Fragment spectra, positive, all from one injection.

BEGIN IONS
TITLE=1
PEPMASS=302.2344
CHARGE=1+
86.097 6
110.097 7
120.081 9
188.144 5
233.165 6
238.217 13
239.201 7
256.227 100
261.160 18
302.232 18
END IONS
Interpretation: Ion C16H32NO4+, likely [M+H]+ of C16H31NO4; structure open. Elutes at 31.8 min.
Peaks: 86.097 C5H12N+; 110.097 C7H12N+; 120.081 C8H10N+; 188.144 C13H18N+; 238.217 C15H28NO+ loss of CH2O2 + H2O; 239.201 C15H27O2+ loss of CH5NO2; 256.227 C15H30NO2+ loss of CH2O2; 302.232 C16H32NO4+ (precursor)
Candidates for C16H31NO4 [M+H]+, with the chance of each: 2-aminohexadecanedioic acid, NC(CCCCCCCCCCCCCC(=O)O)C(=O)O: 46%; none of these: 54%

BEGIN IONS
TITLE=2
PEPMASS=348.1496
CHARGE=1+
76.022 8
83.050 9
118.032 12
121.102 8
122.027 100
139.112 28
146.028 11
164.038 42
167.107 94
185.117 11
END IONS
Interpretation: Ion C15H26NO6S+, likely [M+H]+ of C15H25NO6S; structure open. Likely class: Carboxylic acids and derivatives. Elutes at 31.8 min.
Peaks: 76.022 C2H6NS+; 83.050 C5H7O+; 118.032 C4H8NOS+; 121.102 C9H13+; 122.027 C3H8NO2S+; 139.112 C9H15O+; 146.028 C5H8NO2S+; 164.038 C5H10NO3S+; 167.107 C10H15O2+; 185.117 C10H17O3+

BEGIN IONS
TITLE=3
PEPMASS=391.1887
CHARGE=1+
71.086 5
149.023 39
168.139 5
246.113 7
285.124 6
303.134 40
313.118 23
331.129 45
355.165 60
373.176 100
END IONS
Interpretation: Ion C20H27N2O6+, likely [M+H]+ of C20H26N2O6; structure open. Elutes at 31.8 min.
Peaks: 71.086 C5H11+; 149.023 C8H5O3+; 168.139 C10H18NO+; 246.113 C14H16NO3+; 285.124 C16H17N2O3+; 303.134 C16H19N2O4+ loss of C4H8O2; 313.118 C17H17N2O4+ loss of C3H10O2; 331.129 C17H19N2O5+ loss of C3H8O; 355.165 C20H23N2O4+ loss of 2 H2O; 373.176 C20H25N2O5+ loss of H2O

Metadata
Source: Streptomyces coelicolor
Mass spectrometer: Diones UltiMate 3000
Preparation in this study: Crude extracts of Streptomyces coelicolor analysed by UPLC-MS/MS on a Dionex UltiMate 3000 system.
Project: Streptomyces data August 2019
MassIVE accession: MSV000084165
